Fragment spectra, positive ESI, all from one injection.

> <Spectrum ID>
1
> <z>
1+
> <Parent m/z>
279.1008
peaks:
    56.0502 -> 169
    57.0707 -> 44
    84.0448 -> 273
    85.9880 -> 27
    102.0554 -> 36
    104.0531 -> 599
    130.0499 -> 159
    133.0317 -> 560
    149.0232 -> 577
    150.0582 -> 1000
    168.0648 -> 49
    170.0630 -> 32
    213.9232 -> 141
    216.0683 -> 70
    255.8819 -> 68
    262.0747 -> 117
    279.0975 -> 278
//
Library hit: gamma-Glutamylmethionine; C10H18N2O5S; [M+H]+; CSCCC(NC(=O)CCC(N)C(=O)O)C(=O)O. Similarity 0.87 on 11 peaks. Observed at 122 s.

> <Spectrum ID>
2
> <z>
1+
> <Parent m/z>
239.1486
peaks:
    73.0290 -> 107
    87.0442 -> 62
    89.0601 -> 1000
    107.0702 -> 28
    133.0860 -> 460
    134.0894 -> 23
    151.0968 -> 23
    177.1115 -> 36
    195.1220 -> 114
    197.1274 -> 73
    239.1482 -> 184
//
Main product ions: 133.0860 C6H13O3+, 89.0601 C4H9O2+. The ion is C10H23O6+. Likely class: Organooxygen compounds. Observed at 230 s.

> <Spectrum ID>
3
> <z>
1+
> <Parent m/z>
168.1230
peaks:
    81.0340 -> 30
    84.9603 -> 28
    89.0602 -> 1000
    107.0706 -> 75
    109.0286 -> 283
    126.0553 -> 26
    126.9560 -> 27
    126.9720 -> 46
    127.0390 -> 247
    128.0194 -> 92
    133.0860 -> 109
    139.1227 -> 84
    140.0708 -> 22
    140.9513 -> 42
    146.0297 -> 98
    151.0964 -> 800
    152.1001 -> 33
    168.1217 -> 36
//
Fragments: 151.0964 C6H15O4+, 133.0860 C6H13O3+, 89.0602 C4H9O2+. C6H18NO4+; most likely C6H14O4 as [M+NH4]+. No structure assigned. Observed at 98 s.
Chance of each structure for C6H14O4 [M+NH4]+: Triethylene glycol, OCCOCCOCCO 0.29; 1-[1-(1-hydroxyethoxy)ethoxy]ethanol, CC(O)OC(C)OC(C)O 0.03; not listed 0.68

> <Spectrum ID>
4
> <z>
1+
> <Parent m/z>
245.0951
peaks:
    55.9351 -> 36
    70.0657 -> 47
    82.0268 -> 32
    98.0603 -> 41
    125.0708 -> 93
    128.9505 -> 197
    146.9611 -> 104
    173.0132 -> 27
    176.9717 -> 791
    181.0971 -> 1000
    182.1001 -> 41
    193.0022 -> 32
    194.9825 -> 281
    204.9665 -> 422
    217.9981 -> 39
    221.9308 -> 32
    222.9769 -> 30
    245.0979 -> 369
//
Unassigned. Observed at 211 s.

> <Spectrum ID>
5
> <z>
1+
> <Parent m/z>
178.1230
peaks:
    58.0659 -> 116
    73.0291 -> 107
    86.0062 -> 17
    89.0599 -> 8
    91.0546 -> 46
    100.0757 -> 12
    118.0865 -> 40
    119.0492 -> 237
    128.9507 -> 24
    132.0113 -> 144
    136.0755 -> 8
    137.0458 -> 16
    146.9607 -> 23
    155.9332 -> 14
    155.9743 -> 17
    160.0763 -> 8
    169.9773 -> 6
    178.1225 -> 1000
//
The ion is C11H16NO+. Observed at 55 s.
Chance of each structure for C11H16NO [M]+: trimethyl(phenacyl)azanium, C[N+](C)(C)CC(=O)c1ccccc1 0.40; (2-formylphenyl)methyl-trimethylazanium, C[N+](C)(C)Cc1ccccc1C=O 0.14; (3-formylphenyl)methyl-trimethylazanium, C[N+](C)(C)Cc1cccc(C=O)c1 0.10; (4-formylphenyl)methyl-trimethylazanium, C[N+](C)(C)Cc1ccc(C=O)cc1 0.03; not listed 0.33

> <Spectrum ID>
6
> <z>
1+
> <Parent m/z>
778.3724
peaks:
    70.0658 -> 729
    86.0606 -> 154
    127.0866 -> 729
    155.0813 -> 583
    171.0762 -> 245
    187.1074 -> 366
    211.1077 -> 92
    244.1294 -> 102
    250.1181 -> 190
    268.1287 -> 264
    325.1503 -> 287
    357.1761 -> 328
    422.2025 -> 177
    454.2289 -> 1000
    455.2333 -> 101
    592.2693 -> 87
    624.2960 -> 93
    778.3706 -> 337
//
C34H52N9O12+; most likely C34H51N9O12 as [M+H]+. No structure assigned. Likely class: Polypeptides. Observed at 232 s.
Chance of each structure for C34H51N9O12 [M+H]+: CC(NC(=O)C1CCCN1C(=O)CNC(=O)C1CC(O)CN1C(=O)C1CCCN1C(=O)CNC(=O)C1CC(O)CN1C(=O)C1CCCN1C(=O)CN)C(=O)O (in silico) 0.18; not listed 0.82

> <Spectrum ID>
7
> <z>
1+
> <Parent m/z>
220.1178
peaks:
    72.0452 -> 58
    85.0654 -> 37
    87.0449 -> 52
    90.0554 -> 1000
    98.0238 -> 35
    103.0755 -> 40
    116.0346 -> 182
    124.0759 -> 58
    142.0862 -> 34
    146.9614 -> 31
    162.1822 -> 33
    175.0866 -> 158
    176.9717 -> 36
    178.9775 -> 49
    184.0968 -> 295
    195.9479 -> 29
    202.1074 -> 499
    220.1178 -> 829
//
Neutral losses: H2O (water) to 202.1074, H4O2 (two waters) to 184.0968. pantothenic acid, C9H17NO5, [M+H]+, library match (level 2). SMILES CC(C)(CO)C(O)C(=O)NCCC(=O)O. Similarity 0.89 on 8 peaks. Observed at 165 s.

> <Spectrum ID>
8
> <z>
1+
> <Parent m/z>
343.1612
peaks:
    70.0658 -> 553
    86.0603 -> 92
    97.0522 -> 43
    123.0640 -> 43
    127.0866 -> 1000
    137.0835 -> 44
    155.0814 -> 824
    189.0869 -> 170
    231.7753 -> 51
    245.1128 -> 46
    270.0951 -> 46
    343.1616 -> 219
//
C14H23N4O6+; most likely C14H22N4O6 as [M+H]+. No structure assigned. Observed at 75 s.
Chance of each structure for C14H22N4O6 [M+H]+: NCC(=O)N1CCCC1C(=O)N1CC(O)CC1C(=O)NCC(=O)O (in silico) 0.20; not listed 0.80

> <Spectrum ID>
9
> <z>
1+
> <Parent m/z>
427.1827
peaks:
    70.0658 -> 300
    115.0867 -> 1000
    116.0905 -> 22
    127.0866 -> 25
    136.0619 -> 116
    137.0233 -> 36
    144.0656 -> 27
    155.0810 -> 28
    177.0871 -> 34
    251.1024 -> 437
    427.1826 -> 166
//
C18H27N4O8+; most likely C18H26N4O8 as [M+H]+. No structure assigned. Observed at 208 s.
Chance of each structure for C18H26N4O8 [M+H]+: NCCCC(NC(=O)c1cccc(O)c1O)C(=O)NC(CCCN(O)C=O)C(=O)O (in silico) 0.20; not listed 0.80

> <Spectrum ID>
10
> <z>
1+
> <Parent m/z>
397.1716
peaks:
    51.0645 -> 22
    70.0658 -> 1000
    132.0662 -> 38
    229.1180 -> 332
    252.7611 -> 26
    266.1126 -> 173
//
C17H25N4O7+; most likely C17H24N4O7 as [M+H]+. No structure assigned. Observed at 141 s.
Chance of each structure for C17H24N4O7 [M+H]+: O=C1CCC(C(=O)NCC(=O)N2CCCC2C(=O)N2CC(O)CC2C(=O)O)N1 (in silico) 0.17; not listed 0.83

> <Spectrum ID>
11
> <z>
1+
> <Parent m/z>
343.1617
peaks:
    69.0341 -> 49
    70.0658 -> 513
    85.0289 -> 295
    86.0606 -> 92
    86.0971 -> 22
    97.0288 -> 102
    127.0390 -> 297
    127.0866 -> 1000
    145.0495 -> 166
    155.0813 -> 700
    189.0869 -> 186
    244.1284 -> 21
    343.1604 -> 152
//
Assigned ions: 155.0813 C7H11N2O2+, 127.0866 C6H11N2O+, 70.0658 C4H8N+. C14H23N4O6+; most likely C14H22N4O6 as [M+H]+. No structure assigned. Observed at 54 s.
Chance of each structure for C14H22N4O6 [M+H]+: NCC(=O)N1CCCC1C(=O)N1CC(O)CC1C(=O)NCC(=O)O (in silico) 0.20; not listed 0.80

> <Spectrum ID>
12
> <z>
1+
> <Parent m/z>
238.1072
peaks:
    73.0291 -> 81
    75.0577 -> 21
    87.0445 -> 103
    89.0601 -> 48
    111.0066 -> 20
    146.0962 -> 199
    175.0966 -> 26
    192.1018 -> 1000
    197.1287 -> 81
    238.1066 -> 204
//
C12H16NO4+; most likely C12H15NO4 as [M+H]+. No structure assigned. Observed at 194 s.
Chance of each structure for C12H15NO4 [M+H]+: 1-carboxyethylphenylalanine, CC(NC(Cc1ccccc1)C(=O)O)C(=O)O 0.30; not listed 0.70

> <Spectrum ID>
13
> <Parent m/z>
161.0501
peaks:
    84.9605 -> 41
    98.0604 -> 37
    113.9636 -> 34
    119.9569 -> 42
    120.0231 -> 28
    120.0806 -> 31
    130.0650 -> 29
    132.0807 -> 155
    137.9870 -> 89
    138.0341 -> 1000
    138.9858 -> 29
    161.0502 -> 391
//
Unknown. Observed at 117 s.

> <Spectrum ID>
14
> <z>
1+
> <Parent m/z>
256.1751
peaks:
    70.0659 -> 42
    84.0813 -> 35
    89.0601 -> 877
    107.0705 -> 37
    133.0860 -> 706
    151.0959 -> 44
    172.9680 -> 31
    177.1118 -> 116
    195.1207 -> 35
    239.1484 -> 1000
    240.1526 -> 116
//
Fragments: 239.1484 C10H23O6+, 133.0860 C6H13O3+, 89.0601 C4H9O2+. C10H22O6, seen as [M+NH4]+; assigned to pentaethylene glycol, OCCOCCOCCOCCOCCO. Observed at 230 s.
Chance of each structure for C10H22O6 [M+NH4]+: pentaethylene glycol, OCCOCCOCCOCCOCCO 0.91; not listed 0.09

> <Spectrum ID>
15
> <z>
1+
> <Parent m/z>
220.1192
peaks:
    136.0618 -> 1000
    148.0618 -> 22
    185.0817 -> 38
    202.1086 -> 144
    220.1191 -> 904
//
C10H13N5O, seen as [M+H]+; assigned to Zeatin, CC(=CCNc1nc[nH]c2ncnc1-2)CO. Likely class: Imidazopyrimidines. Observed at 214 s.
Chance of each structure for C10H13N5O [M+H]+: Zeatin, CC(=CCNc1nc[nH]c2ncnc1-2)CO 0.93; not listed 0.07

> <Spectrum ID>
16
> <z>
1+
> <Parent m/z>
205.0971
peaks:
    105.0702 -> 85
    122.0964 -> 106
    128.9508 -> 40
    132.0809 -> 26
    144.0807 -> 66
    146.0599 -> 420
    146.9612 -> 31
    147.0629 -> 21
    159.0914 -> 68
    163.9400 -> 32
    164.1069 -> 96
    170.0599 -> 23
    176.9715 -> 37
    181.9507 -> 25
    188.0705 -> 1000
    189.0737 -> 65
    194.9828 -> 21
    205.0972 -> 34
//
Putatively Tryptophan (C11H12N2O2, [M+H]+): NC(Cc1c[nH]c2ccccc12)C(=O)O Alternative with the same formula: O=C(O)CNCc1c[nH]c2ccccc12. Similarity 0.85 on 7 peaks. Observed at 227 s.

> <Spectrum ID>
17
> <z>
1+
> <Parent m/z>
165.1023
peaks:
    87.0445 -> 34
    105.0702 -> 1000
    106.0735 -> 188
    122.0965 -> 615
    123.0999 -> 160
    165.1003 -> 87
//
The ion is C9H13N2O+. Observed at 125 s.
Chance of each structure for C9H12N2O [M+H]+: Phenethylurea, NC(=O)NCCc1ccccc1 0.15; not listed 0.85

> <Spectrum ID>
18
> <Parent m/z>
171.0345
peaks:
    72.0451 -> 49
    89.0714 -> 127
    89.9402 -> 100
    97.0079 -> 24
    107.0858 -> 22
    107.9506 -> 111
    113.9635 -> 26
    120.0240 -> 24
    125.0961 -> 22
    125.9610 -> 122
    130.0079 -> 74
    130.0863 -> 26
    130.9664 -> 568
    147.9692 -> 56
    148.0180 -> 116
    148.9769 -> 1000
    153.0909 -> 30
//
No annotation. Observed at 109 s.

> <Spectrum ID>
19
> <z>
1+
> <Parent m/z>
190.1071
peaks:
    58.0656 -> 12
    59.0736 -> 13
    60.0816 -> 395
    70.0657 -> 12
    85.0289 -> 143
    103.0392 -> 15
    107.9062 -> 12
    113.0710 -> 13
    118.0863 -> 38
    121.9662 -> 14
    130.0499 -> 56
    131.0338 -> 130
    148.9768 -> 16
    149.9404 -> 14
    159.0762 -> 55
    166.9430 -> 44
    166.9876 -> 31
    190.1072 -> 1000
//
The ion is C8H16NO4+. Observed at 51 s.

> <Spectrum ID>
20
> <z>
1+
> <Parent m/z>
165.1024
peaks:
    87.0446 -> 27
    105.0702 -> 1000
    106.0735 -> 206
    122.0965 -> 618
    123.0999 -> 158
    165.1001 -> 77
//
Peaks explained: 122.0965 C8H12N+, 105.0702 C8H9+. The ion is C9H13N2O+. Observed at 98 s.
Chance of each structure for C9H12N2O [M+H]+: Phenethylurea, NC(=O)NCCc1ccccc1 0.15; not listed 0.85

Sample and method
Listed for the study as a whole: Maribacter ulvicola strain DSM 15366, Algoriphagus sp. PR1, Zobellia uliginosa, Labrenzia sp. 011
Medium: marine broth
Extract: SPE with methanol steps (20, 50, 100%)
Dataset: SPE extracts of four marine bacteria cultured in marine broth
